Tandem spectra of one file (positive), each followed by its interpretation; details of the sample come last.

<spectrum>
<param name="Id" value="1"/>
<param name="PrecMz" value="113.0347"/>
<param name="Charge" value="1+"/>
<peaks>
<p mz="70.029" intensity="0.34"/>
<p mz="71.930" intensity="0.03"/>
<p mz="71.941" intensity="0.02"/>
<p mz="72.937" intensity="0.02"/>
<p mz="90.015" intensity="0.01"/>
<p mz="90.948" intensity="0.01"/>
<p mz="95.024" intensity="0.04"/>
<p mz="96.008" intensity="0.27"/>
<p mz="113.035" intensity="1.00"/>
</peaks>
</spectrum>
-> [M+H]+, C4H4N2O2, O=c1cc[nH]c(=O)[nH]1, Uracil [level 2]. tR 1.9 min.
Peak formulas, by exact mass: 70.029 C3H4NO+ (loss of HNCO); 95.024 C4H3N2O+ (loss of H2O); 96.008 C4H2NO2+ (loss of NH3); 113.035 precursor

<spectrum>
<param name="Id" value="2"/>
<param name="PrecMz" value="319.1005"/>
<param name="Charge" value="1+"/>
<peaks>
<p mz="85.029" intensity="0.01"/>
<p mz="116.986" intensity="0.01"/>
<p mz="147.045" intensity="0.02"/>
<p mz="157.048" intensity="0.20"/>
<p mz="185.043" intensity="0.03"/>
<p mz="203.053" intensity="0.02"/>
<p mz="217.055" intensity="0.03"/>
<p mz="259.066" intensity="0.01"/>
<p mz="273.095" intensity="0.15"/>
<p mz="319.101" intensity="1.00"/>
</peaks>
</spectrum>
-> C11H20NaO9+; most likely C11H20O9 as [M+Na]+. No structure assigned. tR 2.9 min.
Peak formulas, by exact mass: 85.029 C4H5O2+; 147.045 C9H7O2+; 157.048 C5H10NaO4+; 185.043 C6H10NaO5+; 203.053 C6H12NaO6+; 217.055 C5H13O9+; 273.095 C10H18NaO7+ (loss of CH2O2); 319.101 precursor

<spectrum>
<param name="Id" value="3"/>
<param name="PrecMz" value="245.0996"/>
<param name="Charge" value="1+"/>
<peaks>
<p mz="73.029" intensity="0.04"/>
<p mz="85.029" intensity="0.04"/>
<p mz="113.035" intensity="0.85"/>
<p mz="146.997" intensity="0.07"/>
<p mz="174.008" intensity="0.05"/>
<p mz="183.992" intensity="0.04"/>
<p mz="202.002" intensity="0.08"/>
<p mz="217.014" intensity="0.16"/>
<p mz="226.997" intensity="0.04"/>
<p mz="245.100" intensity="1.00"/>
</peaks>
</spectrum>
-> Not annotated. tR 2.2 min.

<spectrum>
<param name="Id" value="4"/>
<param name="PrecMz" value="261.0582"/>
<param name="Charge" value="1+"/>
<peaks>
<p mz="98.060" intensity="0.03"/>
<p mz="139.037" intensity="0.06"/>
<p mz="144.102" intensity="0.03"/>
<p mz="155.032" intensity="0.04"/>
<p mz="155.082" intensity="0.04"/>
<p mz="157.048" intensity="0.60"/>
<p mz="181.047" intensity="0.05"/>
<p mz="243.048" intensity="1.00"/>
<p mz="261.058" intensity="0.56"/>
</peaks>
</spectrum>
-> C8H14NaO8+; most likely C8H14O8 as [M+Na]+. No structure assigned. tR 2.7 min.
Structure candidates for C8H14O8 [M+Na]+, most likely first: 3-Deoxy-manno-oct-2-ulosonic acid, O=C(O)C1(O)CC(O)C(O)C(C(O)CO)O1 29%; O=C(O)C1(O)CC(O)C(C(O)C(O)CO)O1 4%; CC(O)C(O)C(O)C(O)C(O)C(=O)C(=O)O (in silico) 3%; not listed 64%
Peak formulas, by exact mass: 139.037 C5H8NaO3+; 157.048 C5H10NaO4+; 181.047 C7H10NaO4+ (loss of CH4O4); 243.048 C8H12NaO7+ (loss of H2O); 261.058 precursor

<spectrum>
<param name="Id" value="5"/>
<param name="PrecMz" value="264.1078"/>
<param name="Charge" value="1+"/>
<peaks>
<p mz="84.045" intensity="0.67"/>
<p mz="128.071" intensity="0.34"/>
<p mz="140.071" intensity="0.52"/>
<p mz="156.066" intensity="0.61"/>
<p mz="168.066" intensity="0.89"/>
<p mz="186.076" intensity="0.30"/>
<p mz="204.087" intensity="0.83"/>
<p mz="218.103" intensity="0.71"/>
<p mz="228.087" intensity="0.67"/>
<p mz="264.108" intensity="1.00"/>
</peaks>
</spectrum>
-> C10H18NO7+; most likely C10H17NO7 as [M+H]+. No structure assigned. Class: Carboxylic acids and derivatives. tR 1.8 min.
Structure candidates for C10H17NO7 [M+H]+, most likely first: CC(O)C(NC(CCCC(=O)O)C(=O)O)C(=O)O 27%; not listed 73%
Peak formulas, by exact mass: 84.045 C4H6NO+; 128.071 C6H10NO2+; 140.071 C7H10NO2+; 156.066 C7H10NO3+; 168.066 C8H10NO3+ (loss of C2H8O4); 186.076 C8H12NO4+ (loss of C2H6O3); 204.087 C8H14NO5+ (loss of C2H4O2); 218.103 C9H16NO5+ (loss of CH2O2); 228.087 C10H14NO5+ (loss of 2 H2O); 264.108 precursor

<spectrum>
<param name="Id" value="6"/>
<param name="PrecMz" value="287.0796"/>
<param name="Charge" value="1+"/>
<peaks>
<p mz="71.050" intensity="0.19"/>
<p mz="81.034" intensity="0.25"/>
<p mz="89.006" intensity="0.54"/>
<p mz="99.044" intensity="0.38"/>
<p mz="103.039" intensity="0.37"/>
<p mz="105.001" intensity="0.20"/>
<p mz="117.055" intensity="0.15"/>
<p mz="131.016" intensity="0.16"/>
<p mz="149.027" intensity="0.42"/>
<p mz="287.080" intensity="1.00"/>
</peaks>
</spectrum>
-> C9H19O8S+; most likely C9H18O8S as [M+H]+. No structure assigned. tR 1.8 min.
Structure candidates for C9H18O8S [M+H]+, most likely first: O=C(O)C(O)CCS(=O)CC(O)C(O)C(O)CO (in silico) 13%; not listed 87%
Peak formulas, by exact mass: 71.050 C4H7O+; 81.034 C5H5O+; 89.006 C3H5OS+; 99.044 C5H7O2+; 103.039 C4H7O3+; 105.001 C3H5O2S+; 117.055 C5H9O3+; 131.016 C5H7O2S+; 149.027 C5H9O3S+; 287.080 precursor

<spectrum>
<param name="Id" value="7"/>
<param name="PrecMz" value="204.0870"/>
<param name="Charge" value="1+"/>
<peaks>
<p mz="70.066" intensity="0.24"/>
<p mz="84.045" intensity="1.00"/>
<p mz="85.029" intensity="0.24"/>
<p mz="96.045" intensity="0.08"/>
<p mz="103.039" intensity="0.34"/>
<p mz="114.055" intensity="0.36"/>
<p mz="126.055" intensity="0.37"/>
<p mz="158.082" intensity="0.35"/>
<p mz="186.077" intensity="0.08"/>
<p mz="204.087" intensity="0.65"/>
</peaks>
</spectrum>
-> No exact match. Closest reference: Glucosamine, NC1C(O)OC(CO)C(O)C1O ([M+H-H2O]+ 162.0761), shifted by +42.0106 (+C2H2O). (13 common, 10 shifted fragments) Ion formula C8H14NO5+. The formula is firmer than the structure. tR 1.7 min.
Peak formulas, by exact mass: 70.066 C4H8N+; 84.045 C4H6NO+; 85.029 C4H5O2+; 96.045 C5H6NO+; 103.039 C4H7O3+; 114.055 C5H8NO2+ (loss of C3H6O3); 126.055 C6H8NO2+ (loss of C2H6O3); 158.082 C7H12NO3+ (loss of CH2O2); 186.077 C8H12NO4+ (loss of H2O); 204.087 precursor

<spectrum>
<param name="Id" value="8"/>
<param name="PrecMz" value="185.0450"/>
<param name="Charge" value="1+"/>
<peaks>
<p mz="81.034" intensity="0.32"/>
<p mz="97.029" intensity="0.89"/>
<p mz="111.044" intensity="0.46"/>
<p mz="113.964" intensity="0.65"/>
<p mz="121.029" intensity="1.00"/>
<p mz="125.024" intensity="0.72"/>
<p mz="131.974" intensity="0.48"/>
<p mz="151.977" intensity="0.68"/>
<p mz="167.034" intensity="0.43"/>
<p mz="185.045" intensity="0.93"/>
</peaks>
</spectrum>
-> Ion formula C8H9O5+; adduct and structure open. tR 2.6 min.
Peak formulas, by exact mass: 81.034 C5H5O+; 97.029 C5H5O2+ (loss of C3H4O3); 111.044 C6H7O2+ (loss of C2H2O3); 121.029 C7H5O2+ (loss of CH2O2 + H2O); 125.024 C6H5O3+ (loss of C2H4O2); 167.034 C8H7O4+ (loss of H2O); 185.045 precursor

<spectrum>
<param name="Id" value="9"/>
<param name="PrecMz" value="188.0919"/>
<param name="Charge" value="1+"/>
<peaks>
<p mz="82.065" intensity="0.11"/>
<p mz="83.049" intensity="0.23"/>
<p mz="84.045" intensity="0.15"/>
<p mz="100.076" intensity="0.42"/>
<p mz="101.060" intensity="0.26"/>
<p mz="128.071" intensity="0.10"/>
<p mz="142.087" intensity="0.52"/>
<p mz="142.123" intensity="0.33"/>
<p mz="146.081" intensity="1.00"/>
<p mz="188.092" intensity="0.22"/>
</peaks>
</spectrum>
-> Ion formula C8H14NO4+; adduct and structure open. tR 2.4 min.
Peak formulas, by exact mass: 82.065 C5H8N+; 83.049 C5H7O+; 84.045 C4H6NO+; 100.076 C5H10NO+ (loss of C3H4O3); 101.060 C5H9O2+ (loss of C3H5NO2); 128.071 C6H10NO2+ (loss of C2H4O2); 142.087 C7H12NO2+ (loss of CH2O2); 146.081 C6H12NO3+ (loss of C2H2O); 188.092 precursor

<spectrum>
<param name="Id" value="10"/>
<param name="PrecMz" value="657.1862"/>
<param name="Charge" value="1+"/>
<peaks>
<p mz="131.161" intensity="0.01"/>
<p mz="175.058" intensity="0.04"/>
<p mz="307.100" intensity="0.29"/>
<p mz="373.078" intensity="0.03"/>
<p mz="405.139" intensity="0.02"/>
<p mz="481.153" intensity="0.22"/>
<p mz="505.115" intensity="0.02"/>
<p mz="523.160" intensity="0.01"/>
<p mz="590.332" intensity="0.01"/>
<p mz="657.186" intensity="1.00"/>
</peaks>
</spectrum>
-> C23H38NaO20+; most likely C23H38O20 as [M+Na]+. No structure assigned. tR 3.4 min.
Peak formulas, by exact mass: 175.058 C5H12NaO5+; 307.100 C10H20NaO9+; 481.153 C17H30NaO14+; 505.115 C18H26NaO15+; 657.186 precursor

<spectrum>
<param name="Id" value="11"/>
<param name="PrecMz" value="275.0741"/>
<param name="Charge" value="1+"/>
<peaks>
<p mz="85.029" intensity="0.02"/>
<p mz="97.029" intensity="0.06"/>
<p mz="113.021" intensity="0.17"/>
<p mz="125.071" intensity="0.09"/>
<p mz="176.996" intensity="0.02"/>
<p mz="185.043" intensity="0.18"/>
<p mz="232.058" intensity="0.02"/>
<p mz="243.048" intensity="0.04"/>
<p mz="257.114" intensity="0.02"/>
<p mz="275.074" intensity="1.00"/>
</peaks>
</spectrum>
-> C9H16NaO8+; most likely C9H16O8 as [M+Na]+. No structure assigned. tR 2.1 min.
Peak formulas, by exact mass: 85.029 C4H5O2+; 97.029 C5H5O2+; 113.021 C3H6NaO3+; 185.043 C6H10NaO5+ (loss of C3H6O3); 243.048 C8H12NaO7+ (loss of CH4O); 275.074 precursor

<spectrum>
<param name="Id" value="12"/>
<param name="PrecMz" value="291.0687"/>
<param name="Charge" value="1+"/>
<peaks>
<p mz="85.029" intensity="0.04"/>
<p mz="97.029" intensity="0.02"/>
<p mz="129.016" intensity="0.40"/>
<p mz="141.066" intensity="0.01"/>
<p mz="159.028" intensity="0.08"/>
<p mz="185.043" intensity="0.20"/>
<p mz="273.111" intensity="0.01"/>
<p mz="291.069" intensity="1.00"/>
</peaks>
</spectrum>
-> C9H16NaO9+; most likely C9H16O9 as [M+Na]+. No structure assigned. tR 1.9 min.
Structure candidates for C9H16O9 [M+Na]+, most likely first: 2-(beta-mannosyl)-glyceric acid, O=C(O)C(CO)OC1OC(CO)C(O)C(O)C1O 16%; beta-mannosylglycerate, O=C(OC1OC(CO)C(O)C(O)C1O)C(O)CO 4%; not listed 80%
Peak formulas, by exact mass: 85.029 C4H5O2+; 97.029 C5H5O2+; 129.016 C3H6NaO4+; 159.028 C6H7O5+; 185.043 C6H10NaO5+; 291.069 precursor

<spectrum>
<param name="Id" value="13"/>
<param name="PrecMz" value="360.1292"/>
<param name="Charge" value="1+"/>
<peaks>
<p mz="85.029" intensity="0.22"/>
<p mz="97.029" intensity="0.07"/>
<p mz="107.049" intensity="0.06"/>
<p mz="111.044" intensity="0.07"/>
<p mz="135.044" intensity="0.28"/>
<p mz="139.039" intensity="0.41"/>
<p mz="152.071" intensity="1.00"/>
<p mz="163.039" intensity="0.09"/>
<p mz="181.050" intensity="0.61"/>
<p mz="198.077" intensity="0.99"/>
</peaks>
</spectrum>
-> Ion formula C15H22NO9+; adduct and structure open. tR 1.7 min.
Peak formulas, by exact mass: 85.029 C4H5O2+; 97.029 C5H5O2+; 107.049 C7H7O+; 111.044 C6H7O2+; 135.044 C8H7O2+; 139.039 C7H7O3+; 152.071 C8H10NO2+; 163.039 C9H7O3+; 181.050 C9H9O4+; 198.077 C9H12NO4+

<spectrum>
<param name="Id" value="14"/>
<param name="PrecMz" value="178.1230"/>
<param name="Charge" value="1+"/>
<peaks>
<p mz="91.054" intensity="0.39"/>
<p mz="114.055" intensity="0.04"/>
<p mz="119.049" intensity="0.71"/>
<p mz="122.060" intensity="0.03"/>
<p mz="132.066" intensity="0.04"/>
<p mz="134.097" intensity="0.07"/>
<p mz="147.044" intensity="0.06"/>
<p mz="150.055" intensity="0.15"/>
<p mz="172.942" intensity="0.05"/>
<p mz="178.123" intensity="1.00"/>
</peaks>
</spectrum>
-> Ion formula C11H16NO+; adduct and structure open. tR 2.2 min.
Structure candidates for C11H16NO [M]+, most likely first: [(E)-2-(4-hydroxyphenyl)ethenyl]-trimethylazanium, C[N+](C)(C)C=Cc1ccc(O)cc1 12%; trimethyl(phenacyl)azanium, C[N+](C)(C)CC(=O)c1ccccc1 10%; trimethyl-(4-methylbenzoyl)azanium, Cc1ccc(C(=O)[N+](C)(C)C)cc1 6%; (2-formylphenyl)methyl-trimethylazanium, C[N+](C)(C)Cc1ccccc1C=O 5%; not listed 67%
Peak formulas, by exact mass: 91.054 C7H7+ (loss of C4H9NO); 119.049 C8H7O+ (loss of C3H9N); 122.060 C7H8NO+ (loss of C4H8); 134.097 C9H12N+ (loss of C2H4O); 178.123 precursor

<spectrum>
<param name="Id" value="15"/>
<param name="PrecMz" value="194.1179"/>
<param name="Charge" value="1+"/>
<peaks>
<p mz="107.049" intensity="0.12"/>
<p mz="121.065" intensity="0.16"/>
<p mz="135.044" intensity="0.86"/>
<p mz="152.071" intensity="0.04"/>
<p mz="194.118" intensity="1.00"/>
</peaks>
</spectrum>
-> Ion formula C11H16NO2+; adduct and structure open. tR 2.2 min.
Peak formulas, by exact mass: 107.049 C7H7O+ (loss of C4H9NO); 121.065 C8H9O+ (loss of C3H7NO); 135.044 C8H7O2+ (loss of C3H9N); 152.071 C8H10NO2+ (loss of C3H6); 194.118 precursor

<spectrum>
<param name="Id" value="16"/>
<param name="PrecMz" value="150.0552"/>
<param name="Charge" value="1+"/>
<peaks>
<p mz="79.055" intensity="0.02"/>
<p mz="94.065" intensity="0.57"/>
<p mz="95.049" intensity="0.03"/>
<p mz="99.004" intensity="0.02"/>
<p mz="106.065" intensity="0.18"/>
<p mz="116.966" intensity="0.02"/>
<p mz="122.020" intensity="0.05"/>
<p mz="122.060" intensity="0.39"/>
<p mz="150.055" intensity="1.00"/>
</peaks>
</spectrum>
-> Ion formula C8H8NO2+; adduct and structure open. Class: Pyridines and derivatives. tR 2.3 min.
Structure candidates for C8H9NO3 [M+H-H2O]+, most likely first: Pyridoxal, Cc1ncc(CO)c(C=O)c1O 30%; not listed 70%
Peak formulas, by exact mass: 94.065 C6H8N+ (loss of C2O2); 95.049 C6H7O+ (loss of C2HNO); 106.065 C7H8N+ (loss of CO2); 122.060 C7H8NO+ (loss of CO); 150.055 precursor

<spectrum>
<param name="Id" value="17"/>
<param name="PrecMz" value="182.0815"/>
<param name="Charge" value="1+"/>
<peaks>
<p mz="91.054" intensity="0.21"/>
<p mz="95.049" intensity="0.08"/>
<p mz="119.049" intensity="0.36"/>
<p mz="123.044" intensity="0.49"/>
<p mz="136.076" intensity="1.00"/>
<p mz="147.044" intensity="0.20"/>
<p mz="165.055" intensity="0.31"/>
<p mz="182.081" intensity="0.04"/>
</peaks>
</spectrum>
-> Ion formula C9H12NO3+; adduct and structure open. Class: Carboxylic acids and derivatives. tR 1.9 min.
Peak formulas, by exact mass: 91.054 C7H7+ (loss of C2H5NO3); 95.049 C6H7O+ (loss of C3H5NO2); 119.049 C8H7O+ (loss of CH5NO2); 123.044 C7H7O2+ (loss of C2H5NO); 136.076 C8H10NO+ (loss of CH2O2); 147.044 C9H7O2+ (loss of H2O + NH3); 165.055 C9H9O3+ (loss of NH3); 182.081 precursor

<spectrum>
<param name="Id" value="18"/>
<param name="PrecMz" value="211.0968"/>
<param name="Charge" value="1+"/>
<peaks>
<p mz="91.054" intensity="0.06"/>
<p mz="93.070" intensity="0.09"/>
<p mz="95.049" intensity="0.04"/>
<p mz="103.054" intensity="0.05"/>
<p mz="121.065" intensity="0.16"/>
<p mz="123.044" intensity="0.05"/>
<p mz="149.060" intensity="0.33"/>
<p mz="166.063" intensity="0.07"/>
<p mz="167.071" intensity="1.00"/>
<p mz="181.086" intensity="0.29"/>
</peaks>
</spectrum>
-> Ion formula C11H15O4+; adduct and structure open. tR 2.2 min.
Peak formulas, by exact mass: 91.054 C7H7+; 93.070 C7H9+; 95.049 C6H7O+; 103.054 C8H7+; 121.065 C8H9O+ (loss of C3H6O3); 123.044 C7H7O2+ (loss of C4H8O2); 149.060 C9H9O2+ (loss of C2H6O2); 167.071 C9H11O3+ (loss of C2H4O); 181.086 C10H13O3+ (loss of CH2O)

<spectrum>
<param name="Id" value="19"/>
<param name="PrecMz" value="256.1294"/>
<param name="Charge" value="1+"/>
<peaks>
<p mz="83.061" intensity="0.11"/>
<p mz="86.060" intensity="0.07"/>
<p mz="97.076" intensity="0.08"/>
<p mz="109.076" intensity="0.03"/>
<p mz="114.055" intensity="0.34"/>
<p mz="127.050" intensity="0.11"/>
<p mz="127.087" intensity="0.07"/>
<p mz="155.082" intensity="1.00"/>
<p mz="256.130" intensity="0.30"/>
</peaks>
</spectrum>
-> Ion formula C11H18N3O4+; adduct and structure open. Class: Carboxylic acids and derivatives. tR 2.3 min.
Peak formulas, by exact mass: 83.061 C4H7N2+; 86.060 C4H8NO+; 97.076 C5H9N2+; 114.055 C5H8NO2+; 127.050 C5H7N2O2+; 127.087 C6H11N2O+; 155.082 C7H11N2O2+; 256.130 precursor

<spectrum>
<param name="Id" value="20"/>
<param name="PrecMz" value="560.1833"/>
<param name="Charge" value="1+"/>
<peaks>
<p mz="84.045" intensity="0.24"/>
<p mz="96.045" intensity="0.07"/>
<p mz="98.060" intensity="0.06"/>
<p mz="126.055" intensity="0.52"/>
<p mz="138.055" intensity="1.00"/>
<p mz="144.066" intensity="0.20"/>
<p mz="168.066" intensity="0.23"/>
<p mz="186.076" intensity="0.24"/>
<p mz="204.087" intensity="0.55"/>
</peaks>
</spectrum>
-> Ion formula C20H34NO17+; adduct and structure open. tR 1.9 min.
Peak formulas, by exact mass: 84.045 C4H6NO+; 96.045 C5H6NO+; 98.060 C5H8NO+; 126.055 C6H8NO2+; 138.055 C7H8NO2+; 144.066 C6H10NO3+; 168.066 C8H10NO3+; 186.076 C8H12NO4+; 204.087 C8H14NO5+

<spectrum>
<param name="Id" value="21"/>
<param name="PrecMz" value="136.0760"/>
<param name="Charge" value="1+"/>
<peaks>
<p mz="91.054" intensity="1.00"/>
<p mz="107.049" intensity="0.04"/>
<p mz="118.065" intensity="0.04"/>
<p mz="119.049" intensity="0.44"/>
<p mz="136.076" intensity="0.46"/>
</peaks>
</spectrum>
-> Ion formula C8H10NO+; adduct and structure open. Possibly formed in the source. tR 2.0 min.
Peak formulas, by exact mass: 91.054 C7H7+ (loss of CH3NO); 118.065 C8H8N+ (loss of H2O); 119.049 C8H7O+ (loss of NH3); 136.076 precursor

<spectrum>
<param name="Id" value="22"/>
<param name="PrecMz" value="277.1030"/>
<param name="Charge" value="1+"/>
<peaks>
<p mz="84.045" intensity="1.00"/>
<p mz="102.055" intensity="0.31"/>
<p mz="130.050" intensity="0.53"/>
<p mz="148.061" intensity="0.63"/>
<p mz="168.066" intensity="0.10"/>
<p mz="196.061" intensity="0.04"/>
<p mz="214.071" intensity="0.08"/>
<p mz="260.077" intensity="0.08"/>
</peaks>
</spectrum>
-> .gamma.-Glutamyl-L-glutamic Acid, C10H16N2O7, [M+H]+, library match (level 2). SMILES NC(CCC(=O)NC(CCC(=O)O)C(=O)O)C(=O)O Stereochemistry is not determined. (Carboxylic acids and derivatives). tR 1.9 min.
Peak formulas, by exact mass: 84.045 C4H6NO+; 102.055 C4H8NO2+ (piece *CCC(N)C(=O)O); 130.050 C5H8NO3+ (piece *C(=O)CCC(N)C(=O)O); 148.061 C5H10NO4+ (piece *NC(CCC(=O)O)C(=O)O); 168.066 C8H10NO3+; 196.061 C9H10NO4+ (loss of CH7NO3); 214.071 C9H12NO5+ (loss of CH5NO2); 260.077 C10H14NO7+ (loss of NH3)

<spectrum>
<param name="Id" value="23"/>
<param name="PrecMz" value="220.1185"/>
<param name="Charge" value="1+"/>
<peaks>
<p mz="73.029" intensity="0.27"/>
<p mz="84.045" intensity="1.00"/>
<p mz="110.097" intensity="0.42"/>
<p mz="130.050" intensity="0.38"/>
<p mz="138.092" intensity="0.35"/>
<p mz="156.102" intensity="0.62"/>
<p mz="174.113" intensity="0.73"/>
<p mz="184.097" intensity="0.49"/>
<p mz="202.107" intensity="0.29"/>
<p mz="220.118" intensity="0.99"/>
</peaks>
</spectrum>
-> C9H18NO5+; most likely C9H17NO5 as [M+H]+. No structure assigned. Class: Carboxylic acids and derivatives. tR 1.8 min.
Structure candidates for C9H17NO5 [M+H]+, most likely first: 2-(2-hydroxybutylamino)pentanedioic acid, CCC(O)CNC(CCC(=O)O)C(=O)O 16%; CC(O)C(C)NC(CCC(=O)O)C(=O)O (in silico) 7%; not listed 77%
Peak formulas, by exact mass: 73.029 C3H5O2+; 84.045 C4H6NO+; 110.097 C7H12N+; 130.050 C5H8NO3+ (loss of C4H10O2); 138.092 C8H12NO+ (loss of CH6O4); 156.102 C8H14NO2+ (loss of CH2O2 + H2O); 174.113 C8H16NO3+ (loss of CH2O2); 184.097 C9H14NO3+ (loss of 2 H2O); 202.107 C9H16NO4+ (loss of H2O); 220.118 precursor

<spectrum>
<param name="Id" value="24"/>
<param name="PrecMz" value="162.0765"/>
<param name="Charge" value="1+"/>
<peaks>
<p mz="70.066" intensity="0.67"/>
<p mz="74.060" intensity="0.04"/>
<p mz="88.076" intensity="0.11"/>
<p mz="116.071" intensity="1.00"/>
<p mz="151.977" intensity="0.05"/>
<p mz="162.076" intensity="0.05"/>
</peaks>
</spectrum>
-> C6H12NO4+; most likely C6H11NO4 as [M+H]+. No structure assigned. Class: Carboxylic acids and derivatives. tR 2.9 min.
Peak formulas, by exact mass: 70.066 C4H8N+ (loss of C2H4O4); 88.076 C4H10NO+ (loss of C2H2O3); 116.071 C5H10NO2+ (loss of CH2O2); 162.076 precursor

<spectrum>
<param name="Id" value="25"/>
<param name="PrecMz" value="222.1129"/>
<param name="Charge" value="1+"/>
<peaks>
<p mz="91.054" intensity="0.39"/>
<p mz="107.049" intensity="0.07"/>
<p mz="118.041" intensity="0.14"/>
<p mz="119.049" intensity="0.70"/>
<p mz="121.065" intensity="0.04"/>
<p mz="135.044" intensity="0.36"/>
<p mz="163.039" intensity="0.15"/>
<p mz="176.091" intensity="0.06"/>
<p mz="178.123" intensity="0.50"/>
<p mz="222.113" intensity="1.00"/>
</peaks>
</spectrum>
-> Ion formula C12H16NO3+; adduct and structure open. tR 1.9 min.
Peak formulas, by exact mass: 91.054 C7H7+; 107.049 C7H7O+; 118.041 C8H6O+•; 119.049 C8H7O+; 121.065 C8H9O+; 135.044 C8H7O2+ (loss of C4H9NO); 163.039 C9H7O3+ (loss of C3H9N); 178.123 C11H16NO+ (loss of CO2); 222.113 precursor

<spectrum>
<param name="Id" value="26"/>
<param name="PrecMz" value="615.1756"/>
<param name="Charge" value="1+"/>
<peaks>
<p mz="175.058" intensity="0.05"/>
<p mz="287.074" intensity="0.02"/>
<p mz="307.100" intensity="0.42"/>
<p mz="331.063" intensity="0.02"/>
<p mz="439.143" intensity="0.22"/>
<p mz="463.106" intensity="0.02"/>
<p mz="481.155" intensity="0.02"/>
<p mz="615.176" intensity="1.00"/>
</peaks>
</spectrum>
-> C21H36NaO19+; most likely C21H36O19 as [M+Na]+. No structure assigned. tR 1.9 min.
Peak formulas, by exact mass: 175.058 C5H12NaO5+; 287.074 C10H16NaO8+; 307.100 C10H20NaO9+; 439.143 C15H28NaO13+; 463.106 C16H24NaO14+; 615.176 precursor

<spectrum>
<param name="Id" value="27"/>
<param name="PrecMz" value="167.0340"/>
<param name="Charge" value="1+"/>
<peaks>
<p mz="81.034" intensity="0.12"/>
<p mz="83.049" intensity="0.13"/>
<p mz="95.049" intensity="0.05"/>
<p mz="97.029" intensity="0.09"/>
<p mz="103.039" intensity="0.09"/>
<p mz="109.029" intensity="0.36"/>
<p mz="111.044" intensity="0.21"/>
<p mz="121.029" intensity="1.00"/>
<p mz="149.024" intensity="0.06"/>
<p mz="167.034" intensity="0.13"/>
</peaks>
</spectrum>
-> Ion formula C8H7O4+; adduct and structure open. tR 2.6 min.
Peak formulas, by exact mass: 81.034 C5H5O+ (loss of C3H2O3); 83.049 C5H7O+ (loss of C3O3); 95.049 C6H7O+ (loss of C2O3); 97.029 C5H5O2+ (loss of C3H2O2); 109.029 C6H5O2+ (loss of C2H2O2); 111.044 C6H7O2+ (loss of C2O2); 121.029 C7H5O2+ (loss of CH2O2); 149.024 C8H5O3+ (loss of H2O); 167.034 precursor

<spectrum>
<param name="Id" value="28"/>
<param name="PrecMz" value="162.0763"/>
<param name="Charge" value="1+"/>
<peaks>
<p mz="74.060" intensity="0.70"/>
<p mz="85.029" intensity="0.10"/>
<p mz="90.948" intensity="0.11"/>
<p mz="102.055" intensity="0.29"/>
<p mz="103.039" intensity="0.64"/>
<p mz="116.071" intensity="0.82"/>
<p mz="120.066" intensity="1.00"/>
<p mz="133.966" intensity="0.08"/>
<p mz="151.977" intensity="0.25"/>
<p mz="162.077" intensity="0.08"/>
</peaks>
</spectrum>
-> C6H12NO4+; most likely C6H11NO4 as [M+H]+. No structure assigned. tR 2.4 min.
Peak formulas, by exact mass: 74.060 C3H8NO+ (loss of C3H4O3); 85.029 C4H5O2+ (loss of C2H7NO2); 102.055 C4H8NO2+ (loss of C2H4O2); 103.039 C4H7O3+ (loss of C2H5NO); 116.071 C5H10NO2+ (loss of CH2O2); 120.066 C4H10NO3+ (loss of C2H2O); 162.077 precursor

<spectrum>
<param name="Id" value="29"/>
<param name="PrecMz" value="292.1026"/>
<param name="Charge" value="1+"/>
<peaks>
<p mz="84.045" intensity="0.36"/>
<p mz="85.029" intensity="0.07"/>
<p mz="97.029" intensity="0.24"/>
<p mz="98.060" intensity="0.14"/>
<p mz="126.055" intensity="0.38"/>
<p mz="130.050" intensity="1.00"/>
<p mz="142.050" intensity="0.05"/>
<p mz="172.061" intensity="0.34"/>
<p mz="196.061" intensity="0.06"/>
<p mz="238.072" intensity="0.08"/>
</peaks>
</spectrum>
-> Ion formula C11H18NO8+; adduct and structure open. tR 2.4 min.
Peak formulas, by exact mass: 84.045 C4H6NO+; 85.029 C4H5O2+; 97.029 C5H5O2+; 98.060 C5H8NO+; 126.055 C6H8NO2+; 130.050 C5H8NO3+; 142.050 C6H8NO3+; 172.061 C7H10NO4+; 196.061 C9H10NO4+ (loss of C2H8O4); 238.072 C11H12NO5+ (loss of 3 H2O)

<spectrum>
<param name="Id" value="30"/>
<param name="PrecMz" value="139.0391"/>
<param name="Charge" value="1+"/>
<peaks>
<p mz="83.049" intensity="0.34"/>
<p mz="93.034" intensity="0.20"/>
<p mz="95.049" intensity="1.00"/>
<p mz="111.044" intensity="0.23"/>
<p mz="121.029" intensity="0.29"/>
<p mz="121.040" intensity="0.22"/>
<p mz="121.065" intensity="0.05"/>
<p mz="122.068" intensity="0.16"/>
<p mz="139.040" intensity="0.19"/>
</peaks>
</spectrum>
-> Ion formula C7H7O3+; adduct and structure open. tR 1.7 min.
Peak formulas, by exact mass: 83.049 C5H7O+ (loss of C2O2); 93.034 C6H5O+ (loss of CH2O2); 95.049 C6H7O+ (loss of CO2); 111.044 C6H7O2+ (loss of CO); 121.029 C7H5O2+ (loss of H2O); 139.040 precursor

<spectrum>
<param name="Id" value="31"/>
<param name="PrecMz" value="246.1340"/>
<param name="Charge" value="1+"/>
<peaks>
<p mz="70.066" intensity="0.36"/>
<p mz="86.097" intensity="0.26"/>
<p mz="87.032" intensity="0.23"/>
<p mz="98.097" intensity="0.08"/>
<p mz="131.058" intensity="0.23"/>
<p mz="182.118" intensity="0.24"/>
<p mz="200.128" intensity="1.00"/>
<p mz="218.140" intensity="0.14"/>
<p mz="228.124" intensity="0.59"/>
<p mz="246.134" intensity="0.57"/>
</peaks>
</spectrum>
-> Ion formula C11H20NO5+; adduct and structure open. Class: Carboxylic acids and derivatives. tR 2.4 min.
Peak formulas, by exact mass: 70.066 C4H8N+; 86.097 C5H12N+; 98.097 C6H12N+; 182.118 C10H16NO2+ (loss of CH2O2 + H2O); 200.128 C10H18NO3+ (loss of CH2O2); 218.140 C10H20NO4+ (loss of CO); 228.124 C11H18NO4+ (loss of H2O); 246.134 precursor

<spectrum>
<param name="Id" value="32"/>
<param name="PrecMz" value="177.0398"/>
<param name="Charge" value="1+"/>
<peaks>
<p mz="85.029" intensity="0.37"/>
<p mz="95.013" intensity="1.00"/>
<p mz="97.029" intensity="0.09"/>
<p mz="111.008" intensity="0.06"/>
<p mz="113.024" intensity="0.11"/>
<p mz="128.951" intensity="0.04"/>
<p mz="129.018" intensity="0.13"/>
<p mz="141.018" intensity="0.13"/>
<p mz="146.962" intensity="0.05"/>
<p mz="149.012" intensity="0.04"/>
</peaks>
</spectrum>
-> Level 3: C6H8O6 | [M+H]+ | Ascorbic acid or isomer | O=C1OC(C(O)CO)C(O)=C1O Ambiguous: OCC(O)c1oc(O)c(O)c1O fits too. tR 3.0 min.
Peak formulas, by exact mass: 85.029 C4H5O2+ (loss of C2H4O4); 95.013 C5H3O2+ (loss of CH6O4); 97.029 C5H5O2+ (loss of CH4O4); 111.008 C5H3O3+ (loss of CH6O3); 113.024 C5H5O3+ (loss of CH2O2 + H2O); 129.018 C5H5O4+ (loss of CH4O2); 141.018 C6H5O4+ (loss of 2 H2O)

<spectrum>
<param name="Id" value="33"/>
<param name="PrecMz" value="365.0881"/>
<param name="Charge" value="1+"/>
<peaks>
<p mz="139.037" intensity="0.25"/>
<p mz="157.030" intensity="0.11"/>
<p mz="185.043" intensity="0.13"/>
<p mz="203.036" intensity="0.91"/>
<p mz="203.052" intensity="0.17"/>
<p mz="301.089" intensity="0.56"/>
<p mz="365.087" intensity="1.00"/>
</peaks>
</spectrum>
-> C12H22NaO9S+; most likely C12H22O9S as [M+Na]+. No structure assigned. Class: Fatty Acyls. tR 2.9 min.
Structure candidates for C12H22O9S [M+Na]+, most likely first: C[S+]([O-])CCCC(OC1OC(CO)C(O)C(O)C1O)C(=O)O (in silico) 11%; not listed 89%
Peak formulas, by exact mass: 139.037 C5H8NaO3+; 203.036 C6H12NaO4S+; 203.052 C6H12NaO6+; 301.089 C11H18NaO8+ (loss of CH4OS); 365.087 precursor

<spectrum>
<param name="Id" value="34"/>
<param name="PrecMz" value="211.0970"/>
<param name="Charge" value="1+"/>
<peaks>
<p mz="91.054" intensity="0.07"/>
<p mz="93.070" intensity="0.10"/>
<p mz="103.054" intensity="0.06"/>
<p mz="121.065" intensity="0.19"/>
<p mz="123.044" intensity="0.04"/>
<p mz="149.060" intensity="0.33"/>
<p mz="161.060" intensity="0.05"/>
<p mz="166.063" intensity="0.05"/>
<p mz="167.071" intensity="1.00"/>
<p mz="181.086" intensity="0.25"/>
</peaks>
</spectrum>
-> Ion formula C11H15O4+; adduct and structure open. tR 2.9 min.
Peak formulas, by exact mass: 91.054 C7H7+; 93.070 C7H9+; 103.054 C8H7+; 121.065 C8H9O+ (loss of C3H6O3); 123.044 C7H7O2+ (loss of C4H8O2); 149.060 C9H9O2+ (loss of C2H6O2); 161.060 C10H9O2+ (loss of CH6O2); 167.071 C9H11O3+ (loss of C2H4O); 181.086 C10H13O3+ (loss of CH2O)

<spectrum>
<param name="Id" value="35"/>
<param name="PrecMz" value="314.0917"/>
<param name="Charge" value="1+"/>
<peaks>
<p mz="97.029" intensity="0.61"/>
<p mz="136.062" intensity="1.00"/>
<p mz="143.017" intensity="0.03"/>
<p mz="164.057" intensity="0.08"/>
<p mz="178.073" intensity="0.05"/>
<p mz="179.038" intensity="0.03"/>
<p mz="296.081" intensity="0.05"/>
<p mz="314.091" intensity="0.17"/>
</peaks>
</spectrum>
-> [M+H]+ of 5'-Deoxy-5'-(methylsulfinyl)adenosine (C11H15N5O4S); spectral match. C1(O)C(CS(C)=O)OC(n2cnc3c(N)ncnc32)C1O. Class: Nucleosides, nucleotides, and analogues / 5'-deoxyribonucleosides. tR 2.2 min.
Peak formulas, by exact mass: 97.029 C5H5O2+; 136.062 C5H6N5+ protonated adenine; 143.017 C6H7O2S+; 164.057 C6H6N5O+; 178.073 C7H8N5O+; 314.091 precursor

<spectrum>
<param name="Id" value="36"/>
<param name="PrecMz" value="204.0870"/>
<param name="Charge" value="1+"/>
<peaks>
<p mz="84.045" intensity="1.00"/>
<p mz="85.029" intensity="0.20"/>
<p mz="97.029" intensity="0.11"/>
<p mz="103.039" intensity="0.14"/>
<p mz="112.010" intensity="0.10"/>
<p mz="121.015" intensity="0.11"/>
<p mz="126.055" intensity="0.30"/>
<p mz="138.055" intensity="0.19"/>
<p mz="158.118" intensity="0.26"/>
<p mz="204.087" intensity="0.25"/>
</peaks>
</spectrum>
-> Ion formula C8H14NO5+; adduct and structure open. tR 2.8 min.
Peak formulas, by exact mass: 84.045 C4H6NO+; 85.029 C4H5O2+; 97.029 C5H5O2+; 103.039 C4H7O3+; 126.055 C6H8NO2+ (loss of C2H6O3); 138.055 C7H8NO2+ (loss of CH6O3); 204.087 precursor

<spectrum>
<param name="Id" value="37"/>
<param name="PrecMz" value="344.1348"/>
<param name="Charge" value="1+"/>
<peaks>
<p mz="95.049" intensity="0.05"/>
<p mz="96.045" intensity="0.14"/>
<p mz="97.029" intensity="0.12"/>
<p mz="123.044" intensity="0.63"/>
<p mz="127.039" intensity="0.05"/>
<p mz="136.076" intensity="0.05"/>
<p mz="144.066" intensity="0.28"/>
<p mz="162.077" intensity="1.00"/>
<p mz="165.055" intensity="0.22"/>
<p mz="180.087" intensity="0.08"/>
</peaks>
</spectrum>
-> Ion formula C15H22NO8+; adduct and structure open. tR 1.7 min.
Peak formulas, by exact mass: 95.049 C6H7O+; 96.045 C5H6NO+; 97.029 C5H5O2+; 123.044 C7H7O2+; 127.039 C6H7O3+; 136.076 C8H10NO+; 144.066 C6H10NO3+; 162.077 C6H12NO4+; 165.055 C9H9O3+; 180.087 C6H14NO5+

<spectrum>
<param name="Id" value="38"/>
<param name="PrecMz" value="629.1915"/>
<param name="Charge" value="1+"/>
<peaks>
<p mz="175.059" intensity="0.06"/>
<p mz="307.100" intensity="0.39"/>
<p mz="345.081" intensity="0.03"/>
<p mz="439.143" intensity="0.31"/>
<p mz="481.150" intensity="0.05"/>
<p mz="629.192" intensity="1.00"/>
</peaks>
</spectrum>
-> C22H38NaO19+; most likely C22H38O19 as [M+Na]+. No structure assigned. Class: Organooxygen compounds. tR 2.3 min.
Structure candidates for C22H38O19 [M+Na]+, most likely first: COC1C(C(=O)O)OC(OC2C(OC3COC(OC(CO)C(O)C(O)CO)C(O)C3O)OCC(O)C2O)C(O)C1O 45%; not listed 55%
Peak formulas, by exact mass: 175.059 C5H12NaO5+; 307.100 C10H20NaO9+; 439.143 C15H28NaO13+; 629.192 precursor

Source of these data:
Species named by the depositors: Solanum lycopersicum
MS platform: Q Exactive
Extract: methanol-water (1:1)
Method: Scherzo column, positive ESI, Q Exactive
Material: soil
Study: Tomato Endophyte Positive Mode
Tags: Tomato, Endophyte
